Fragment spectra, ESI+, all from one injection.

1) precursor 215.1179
86.0964 : 57; 91.0541 : 418 "C7H7+"; 124.0630 : 12; 151.1118 : 14; 170.0966 : 12; 170.1541 : 11; 179.1068 : 10; 187.1226 : 27 "C12H15N2+ loss of CO"; 198.1274 : 13; 215.1177 : 1000 "C13H15N2O+ (precursor)"
Call: Likely formula C13H14N2O ([M+H]+, ion C13H15N2O+). tR 2.6 min.

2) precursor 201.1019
83.0128 : 48; 86.0964 : 19; 91.0539 : 33 "C7H7+"; 95.0603 : 56 "C5H7N2+"; 105.0697 : 31 "C8H9+ loss of C4H4N2O"; 123.0551 : 182 "C6H7N2O+ loss of C6H6"; 125.0961 : 86; 131.9739 : 25; 153.0909 : 86; 156.0190 : 21; 156.0803 : 39 "C11H10N+ loss of CH3NO"; 158.0964 : 19 "C11H12N+ loss of HNCO"; 159.0916 : 22 "C10H11N2+ loss of C2H2O"; 170.0598 : 94 "C11H8NO+ loss of CH5N"; 173.1068 : 23 "C11H13N2+ loss of CO"; 174.0912 : 23 "C11H12NO+ loss of HCN"; 184.0755 : 36 "C12H10NO+ loss of NH3"; 201.1019 : 1000 "C12H13N2O+ (precursor)"
Call: The ion is C12H13N2O+. tR 2.7 min.

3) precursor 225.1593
84.0445 : 259 "C4H6NO+"; 86.0964 : 846 "C5H12N+"; 98.0601 : 70 "C5H8NO+"; 100.0392 : 138 "C4H6NO2+"; 112.0392 : 1000 "C5H6NO2+"; 112.0756 : 764 "C6H10NO+"; 128.1069 : 116 "C7H14NO+ loss of C5H7NO"; 130.0499 : 284; 140.0340 : 340; 140.0705 : 362 "C7H10NO2+ loss of C5H11N"; 147.0553 : 57; 166.0859 : 131 "C9H12NO2+ loss of C3H9N"; 166.1224 : 135 "C10H16NO+ loss of C2H5NO"; 179.1182 : 132 "C10H15N2O+ loss of C2H6O"; 180.1384 : 91 "C11H18NO+ loss of CH3NO"; 207.1135 : 108; 207.1498 : 78 "C12H19N2O+ loss of H2O"; 225.1600 : 169 "C12H21N2O2+ (precursor)"
Call: The ion is C12H21N2O2+. tR 2.7 min.

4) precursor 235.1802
86.0964 : 22; 88.1121 : 236 "C5H14N+"; 120.0807 : 1000 "C8H10N+"; 136.0757 : 21; 189.1024 : 32; 190.1224 : 27; 207.1497 : 31; 217.0982 : 31; 217.1332 : 34; 218.1184 : 21; 218.1534 : 29; 235.1804 : 237 "C14H23N2O+ (precursor)"
Call: Likely formula C14H22N2O ([M+H]+, ion C14H23N2O+). Likely class: Carboxylic acids and derivatives. tR 2.7 min.

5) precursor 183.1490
85.0648 : 94 "C5H9O+ loss of C5H10N2"; 88.1120 : 26; 90.9475 : 54; 100.0755 : 172 "C5H10NO+ loss of C5H9N"; 113.9635 : 281; 131.9741 : 139; 141.9584 : 85; 148.9771 : 22; 156.1382 : 1000 "C9H18NO+ loss of HCN"; 159.9691 : 107; 183.1490 : 144 "C10H19N2O+ (precursor)"
Call: Likely formula C10H18N2O ([M+H]+, ion C10H19N2O+). tR 2.7 min.

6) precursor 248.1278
82.0288 : 374 "C4H4NO+"; 122.0599 : 179 "C7H8NO+"; 125.0595 : 174 "C7H9O2+"; 161.0594 : 114 "C10H9O2+ loss of C4H9NO"; 166.0988 : 124 "C10H14O2+•"; 167.1071 : 38 "C10H15O2+ loss of C4H3NO"; 178.0859 : 128 "C10H12NO2+ loss of C4H6O"; 179.0810 : 71; 185.0961 : 45 "C13H13O+ loss of CH5NO2"; 188.1073 : 84 "C12H14NO+ loss of C2H4O2"; 189.0542 : 144 "C11H9O3+ loss of C3H9N"; 202.1218 : 78 "C13H16NO+ loss of CH2O2"; 203.1048 : 205; 206.0810 : 198 "C11H12NO3+ loss of C3H6"; 220.1323 : 151 "C13H18NO2+ loss of CO"; 230.1162 : 70 "C14H16NO2+ loss of H2O"; 231.1002 : 175 "C14H15O3+ loss of NH3"; 248.1271 : 1000 "C14H18NO3+ (precursor)"
Call: The ion is C14H18NO3+. tR 2.7 min.

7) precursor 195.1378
93.0698 : 577 "C7H9+"; 95.0855 : 511 "C7H11+"; 97.1010 : 215 "C7H13+ loss of C5H6O2"; 107.0854 : 568 "C8H11+ loss of C4H8O2"; 109.1011 : 842 "C8H13+ loss of C4H6O2"; 111.0803 : 961 "C7H11O+ loss of C5H8O"; 121.1009 : 282 "C9H13+ loss of C3H6O2"; 125.0964 : 266 "C8H13O+ loss of C4H6O"; 133.1010 : 185 "C10H13+ loss of C2H6O2"; 135.1167 : 572 "C10H15+ loss of C2H4O2"; 136.1119 : 520; 137.0960 : 183 "C9H13O+ loss of C3H6O"; 139.0754 : 929 "C8H11O2+ loss of C4H8"; 149.1324 : 1000 "C11H17+ loss of CH2O2"; 153.0912 : 287 "C9H13O2+ loss of C3H6"; 153.1387 : 197; 164.1069 : 317; 177.1270 : 343 "C12H17O+ loss of H2O"
Call: The ion is C12H19O2+. tR 2.8 min.

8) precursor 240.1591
83.0855 : 24; 93.0697 : 22; 95.0854 : 23; 97.0647 : 25; 109.1012 : 22; 111.0803 : 403 "C7H11O+"; 139.0752 : 1000 "C8H11O2+"; 149.1324 : 35; 151.1480 : 69 "C11H19+ loss of C2H3NO3"; 195.1377 : 963 "C12H19O2+ loss of CH3NO"; 223.1324 : 53 "C13H19O3+ loss of NH3"
Call: The ion is C13H22NO3+. tR 2.8 min.

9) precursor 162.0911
84.9598 : 107; 106.0650 : 24; 117.0698 : 36; 120.0807 : 1000 "C8H10N+ loss of C2H2O"; 134.0964 : 57 "C9H12N+ loss of CO"; 144.0805 : 38; 162.0911 : 705 "C10H12NO+ (precursor)"
Call: The ion is C10H12NO+. tR 2.9 min.

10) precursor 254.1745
83.0854 : 20; 93.0698 : 29; 95.0855 : 33; 109.1010 : 23; 111.0804 : 314 "C7H11O+"; 139.0753 : 899 "C8H11O2+"; 149.1325 : 38; 151.1481 : 77 "C11H19+"; 177.1273 : 222 "C12H17O+ loss of C2H7NO2"; 195.1378 : 1000 "C12H19O2+ loss of C2H5NO"; 208.1699 : 40 "C13H22NO+ loss of CH2O2"; 223.1325 : 63 "C13H19O3+ loss of CH5N"; 236.0739 : 182; 236.1644 : 328 "C14H22NO2+ loss of H2O"; 241.1432 : 156; 254.1753 : 583 "C14H24NO3+ (precursor)"
Call: The ion is C14H24NO3+. tR 2.9 min.

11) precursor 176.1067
91.0543 : 42 "C7H7+ loss of C4H7NO"; 103.0539 : 26 "C8H7+ loss of C3H7NO"; 105.0696 : 23 "C8H9+ loss of C3H5NO"; 117.0698 : 130 "C9H9+ loss of C2H5NO"; 120.0803 : 17 "C8H10N+ loss of C3H4O"; 131.0491 : 336 "C9H7O+ loss of C2H7N"; 131.0854 : 57 "C10H11+ loss of CH3NO"; 134.0596 : 20 "C8H8NO+ loss of C3H6"; 134.0961 : 19 "C9H12N+ loss of C2H2O"; 145.0648 : 37 "C10H9O+ loss of CH5N"; 147.0673 : 7; 148.0754 : 22 "C9H10NO+ loss of C2H4"; 148.1117 : 8; 158.0961 : 15 "C11H12N+ loss of H2O"; 159.0804 : 39 "C11H11O+ loss of NH3"; 161.0829 : 19; 176.1066 : 1000 "C11H14NO+ (precursor)"
Call: The ion is C11H14NO+. tR 3.0 min.

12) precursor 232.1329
82.0288 : 977 "C4H4NO+"; 84.0808 : 49 "C5H10N+"; 107.0490 : 41 "C7H7O+"; 131.0491 : 124 "C9H7O+"; 162.0908 : 20; 165.1026 : 20; 172.0972 : 20; 179.1427 : 57; 190.0860 : 1000 "C11H12NO2+ loss of C3H6"; 214.1226 : 66 "C14H16NO+ loss of H2O"; 215.1186 : 41; 232.1334 : 371 "C14H18NO2+ (precursor)"
Call: The ion is C14H18NO2+. tR 3.0 min.

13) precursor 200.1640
81.0699 : 1000 "C6H9+"; 85.0648 : 667 "C5H9O+"; 91.0541 : 375 "C7H7+"; 95.0854 : 914 "C7H11+"; 105.0698 : 229 "C8H9+ loss of C3H13NO2"; 109.0647 : 271 "C7H9O+ loss of C4H13NO"; 115.0388 : 283; 119.0852 : 118 "C9H11+ loss of C2H11NO2"; 121.1011 : 123 "C9H13+ loss of C2H9NO2"; 123.1166 : 154 "C9H15+ loss of C2H7NO2"; 128.9505 : 176; 146.9615 : 148; 147.1166 : 683 "C11H15+ loss of 2 H2O + NH3"; 155.0160 : 492; 165.1273 : 559 "C11H17O+ loss of H2O + NH3"; 168.1020 : 132; 183.1379 : 224 "C11H19O2+ loss of NH3"; 200.1637 : 154 "C11H22NO2+ (precursor)"
Call: The ion is C11H22NO2+. tR 3.0 min.

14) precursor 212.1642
79.0543 : 44 "C6H7+"; 81.0699 : 240 "C6H9+"; 83.0855 : 187 "C6H11+"; 86.0964 : 1000 "C5H12N+"; 88.9526 : 97; 93.0699 : 199 "C7H9+"; 95.0855 : 129 "C7H11+"; 107.0855 : 169 "C8H11+"; 109.1011 : 75 "C8H13+"; 111.0804 : 97 "C7H11O+"; 121.1008 : 73 "C9H13+ loss of C3H9NO2"; 149.1324 : 457 "C11H17+ loss of CH5NO2"; 159.1167 : 72 "C12H15+ loss of 2 H2O + NH3"; 166.1588 : 560 "C11H20N+ loss of CH2O2"; 167.1423 : 147 "C11H19O+ loss of CH3NO"; 184.1686 : 167 "C11H22NO+ loss of CO"; 194.1542 : 104 "C12H20NO+ loss of H2O"; 212.1639 : 896 "C12H22NO2+ (precursor)"
Call: The ion is C12H22NO2+. tR 3.1 min.

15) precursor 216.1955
81.0700 : 321 "C6H9+"; 83.0857 : 386 "C6H11+"; 93.0698 : 114 "C7H9+"; 95.0854 : 168 "C7H11+"; 97.0648 : 174 "C6H9O+"; 97.1013 : 244 "C7H13+"; 105.0699 : 66 "C8H9+"; 106.0731 : 117; 107.0853 : 241 "C8H11+"; 109.1014 : 70 "C8H13+"; 111.0802 : 133 "C7H11O+"; 121.1012 : 260 "C9H13+ loss of C3H13NO2"; 125.0961 : 128; 139.1119 : 56 "C9H15O+ loss of C3H11NO"; 163.1481 : 1000 "C12H19+ loss of 2 H2O + NH3"; 181.1586 : 433 "C12H21O+ loss of H2O + NH3"; 198.1849 : 265 "C12H24NO+ loss of H2O"; 216.1961 : 156 "C12H26NO2+ (precursor)"
Call: The ion is C12H26NO2+. tR 3.2 min.

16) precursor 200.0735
91.0542 : 705 "C7H7+"; 95.0491 : 34; 106.0412 : 73; 107.0491 : 115 "C7H7O+ loss of C2H7NOS"; 109.0647 : 770 "C7H9O+ loss of C2H5NOS"; 119.0603 : 177; 124.0518 : 227 "C7H8O2+•"; 128.9504 : 30; 146.9613 : 32; 155.0160 : 1000 "C7H7O2S+ loss of C2H7N"; 200.0731 : 97 "C9H14NO2S+ (precursor)"
Call: The ion is C9H14NO2S+. Likely class: Benzene and substituted derivatives. tR 3.2 min.

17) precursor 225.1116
81.0695 : 32; 93.0696 : 27; 95.0852 : 46 "C7H11+"; 107.0847 : 34; 109.1011 : 195 "C8H13+"; 121.1004 : 28; 137.0959 : 184 "C9H13O+ loss of C3H4O3"; 147.0547 : 28; 161.1315 : 28; 165.0909 : 1000 "C10H13O2+ loss of C2H4O2"; 179.1425 : 30; 207.1370 : 46
Call: Likely formula C12H16O4 ([M+H]+, ion C12H17O4+). tR 3.3 min.
Possible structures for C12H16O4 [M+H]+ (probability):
  COC(=O)C12CCC(C)(C(=O)C1=O)C2(C)C (25%)
  CC(=O)OC1CC2C(=O)C(=O)C1(C)C2(C)C (25%)
  methyl 5-methyl-2,6-dioxobicyclo[3.3.1]nonane-1-carboxylate, COC(=O)C12CCC(=O)C(C)(CCC1=O)C2 (12%)
  C=C(C)C1(C(=O)OC)CCC(=O)C(C)C1=O (9%)
  not listed (29%)

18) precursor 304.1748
81.0699 : 27; 89.0597 : 45 "C4H9O2+"; 109.0646 : 34; 113.0596 : 1000 "C6H9O2+"; 127.0748 : 37; 153.0908 : 62 "C9H13O2+"; 181.0857 : 238; 199.0963 : 208 "C10H15O4+"; 243.1223 : 35; 259.1434 : 27; 287.1484 : 712 "C14H23O6+ loss of NH3"; 304.1785 : 113 "C14H26NO6+ (precursor)"
Call: Ion formula probably C14H26NO6+. tR 3.3 min.

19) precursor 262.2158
90.9766 : 51; 100.1119 : 368 "C6H14N+"; 163.1116 : 1000 "C11H15O+ loss of C6H13N"; 262.2158 : 212 "C17H28NO+ (precursor)"
Call: The ion is C17H28NO+. tR 3.3 min.

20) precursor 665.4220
86.0964 : 313 "C5H12N+"; 169.1334 : 1000 "C9H17N2O+"; 197.1283 : 537 "C10H17N2O2+"; 231.1702 : 70 "C11H23N2O3+"; 310.2126 : 39; 328.2226 : 547 "C16H30N3O4+"; 338.2067 : 32; 435.2603 : 39; 506.3338 : 40; 534.3253 : 26
Call: Likely formula C33H56N6O8 ([M+H]+, ion C33H57N6O8+). tR 3.3 min.

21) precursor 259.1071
86.0602 : 21 "C4H8NO+"; 95.0859 : 6 "C7H11+"; 112.0760 : 6 "C6H10NO+"; 114.0553 : 25 "C5H8NO2+"; 118.0653 : 6 "C8H8N+"; 130.0652 : 17 "C9H8N+"; 134.0602 : 8 "C8H8NO+"; 139.0768 : 6; 158.0968 : 8 "C11H12N+"; 196.1417 : 7; 201.1019 : 30 "C12H13N2O+ loss of C2H2O2"; 203.0816 : 19 "C11H11N2O2+ loss of C3H4O"; 213.1022 : 109 "C13H13N2O+ loss of CH2O2"; 214.1804 : 7; 241.0983 : 7 "C14H13N2O2+ loss of H2O"; 241.1341 : 7; 242.1473 : 5; 259.1081 : 1000 "C14H15N2O3+ (precursor)"
Call: The ion is C14H15N2O3+. tR 3.4 min.

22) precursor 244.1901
81.0700 : 79 "C6H9+"; 83.0856 : 67 "C6H11+"; 93.0698 : 31; 95.0854 : 68 "C7H11+"; 97.0647 : 21; 97.1011 : 48 "C7H13+"; 107.0854 : 62 "C8H11+"; 111.0804 : 24; 121.1011 : 56 "C9H13+"; 124.1120 : 25; 163.1480 : 154 "C12H19+ loss of CH7NO3"; 173.1324 : 46 "C13H17+ loss of H9NO3"; 180.1745 : 308 "C12H22N+ loss of CH2O2 + H2O"; 181.1585 : 59 "C12H21O+ loss of CH5NO2"; 198.1851 : 53 "C12H24NO+ loss of CH2O2"; 208.1694 : 65 "C13H22NO+ loss of 2 H2O"; 226.1800 : 1000 "C13H24NO2+ loss of H2O"
Call: Likely formula C13H25NO3 ([M+H]+, ion C13H26NO3+). tR 3.4 min.
Possible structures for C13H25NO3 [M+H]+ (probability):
  13-amino-13-oxotridecanoic acid, NC(=O)CCCCCCCCCCCC(=O)O (in silico) (21%)
  not listed (79%)

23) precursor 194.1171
107.0490 : 29 "C7H7O+ loss of C4H9NO"; 135.0439 : 454 "C8H7O2+ loss of C3H9N"; 148.1118 : 12; 149.0596 : 13; 194.1173 : 1000 "C11H16NO2+ (precursor)"
Call: The ion is C11H16NO2+. tR 3.4 min.

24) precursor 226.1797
81.0700 : 201 "C6H9+"; 83.0856 : 175 "C6H11+"; 93.0698 : 89 "C7H9+"; 95.0855 : 200 "C7H11+"; 97.0647 : 60 "C6H9O+"; 97.1011 : 137 "C7H13+"; 107.0855 : 159 "C8H11+"; 111.0804 : 62 "C7H11O+"; 121.1011 : 132 "C9H13+"; 124.1119 : 62 "C8H14N+"; 138.1275 : 48 "C9H16N+ loss of C4H8O2"; 163.1481 : 296 "C12H19+ loss of CH5NO2"; 173.1320 : 87 "C13H17+ loss of 2 H2O + NH3"; 180.1745 : 682 "C12H22N+ loss of CH2O2"; 181.1586 : 109 "C12H21O+ loss of CH3NO"; 198.1853 : 92; 208.1692 : 90 "C13H22NO+ loss of H2O"; 226.1801 : 1000 "C13H24NO2+ (precursor)"
Call: Level 3: related to the [M+H-H2O]+ ion of Brassylic acid, O=C(O)CCCCCCCCCCCC(=O)O, with +HN -O (-0.9840 Da). (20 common, 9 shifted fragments) Ion formula C13H24NO2+. The link is tentative. Co-elutes with scan 22, which gives this ion as a fragment: possibly formed in the source. tR 3.4 min.

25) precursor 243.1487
84.0807 : 17 "C5H10N+"; 91.0542 : 126 "C7H7+"; 94.0287 : 262 "C5H4NO+"; 94.0649 : 10; 105.0698 : 35 "C8H9+"; 132.0805 : 9; 133.0645 : 10; 137.0710 : 31 "C7H9N2O+"; 150.0914 : 59 "C9H12NO+ loss of C6H7N"; 152.0944 : 37 "C8H12N2O+•"; 161.1324 : 14 "C12H17+ loss of C3H2N2O"; 179.1431 : 17; 184.1122 : 12 "C13H14N+ loss of C2H5NO"; 187.0861 : 9; 207.1380 : 10; 226.1223 : 10; 228.1260 : 11; 243.1490 : 1000 "C15H19N2O+ (precursor)"
Call: The ion is C15H19N2O+. tR 3.5 min.

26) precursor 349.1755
82.9449 : 44; 86.0964 : 1000 "C5H12N+"; 120.0806 : 435 "C8H10N+"; 132.1018 : 469 "C6H14NO2+"; 162.0908 : 21; 179.1178 : 112 "C10H15N2O+"; 190.0861 : 246 "C11H12NO2+"
Call: Likely formula C18H24N2O5 ([M+H]+, ion C18H25N2O5+). tR 3.5 min.

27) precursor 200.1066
91.0542 : 580 "C7H7+"; 96.0442 : 50 "C5H6NO+"; 105.0698 : 1000 "C8H9+ loss of C5H5NO"; 107.0488 : 32; 109.0647 : 230 "C7H9O+ loss of C6H5N"; 119.0600 : 61; 122.0599 : 71 "C7H8NO+ loss of C6H6"; 124.0520 : 48; 128.9506 : 71; 133.0649 : 99 "C9H9O+ loss of C4H5N"; 140.0705 : 73; 146.9613 : 65; 155.0160 : 400; 158.9611 : 33; 172.1112 : 46 "C12H14N+ loss of CO"; 182.0967 : 25; 200.1063 : 906 "C13H14NO+ (precursor)"
Call: The ion is C13H14NO+. tR 3.5 min.

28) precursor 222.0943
119.0492 : 23 "C8H7O+"; 135.0438 : 10; 146.0602 : 15 "C9H8NO+ loss of C3H8S"; 147.0677 : 65 "C9H9NO+•"; 163.0387 : 11; 174.0910 : 35 "C11H12NO+ loss of CH4S"; 178.1221 : 26 "C11H16NO+ loss of CS"; 179.0398 : 264 "C9H9NOS+•"; 180.0477 : 132 "C9H10NOS+ loss of C3H6"; 181.1052 : 16; 189.1147 : 91 "C12H15NO+•"; 222.0945 : 1000 "C12H16NOS+ (precursor)"
Call: Likely formula C12H15NOS ([M+H]+, ion C12H16NOS+). tR 3.7 min.

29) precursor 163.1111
81.8826 : 13; 93.0697 : 24 "C7H9+ loss of C4H6O"; 105.0333 : 85 "C7H5O+ loss of C4H10"; 105.0697 : 71 "C8H9+ loss of C3H6O"; 107.0854 : 55 "C8H11+ loss of C3H4O"; 117.0700 : 26 "C9H9+ loss of C2H6O"; 119.0859 : 30 "C9H11+ loss of C2H4O"; 121.0646 : 75 "C8H9O+ loss of C3H6"; 123.0804 : 122 "C8H11O+ loss of C3H4"; 135.0804 : 79 "C9H11O+ loss of C2H4"; 135.1164 : 34 "C10H15+ loss of CO"; 139.9818 : 76; 147.0799 : 78 "C10H11O+ loss of CH4"; 163.1114 : 1000 "C11H15O+ (precursor)"
Call: The ion is C11H15O+. tR 3.8 min.

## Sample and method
Sample origin: Homo sapiens
Mass spectrometer: Q Exactive
Study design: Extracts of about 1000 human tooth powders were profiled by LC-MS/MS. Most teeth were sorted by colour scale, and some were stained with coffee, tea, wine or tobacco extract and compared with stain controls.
Clinical group: no disease reported
Extract: methanol-water (1:1)
Material: tooth powder
Method: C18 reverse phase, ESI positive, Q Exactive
Study: phase2 1000 teeth
Repository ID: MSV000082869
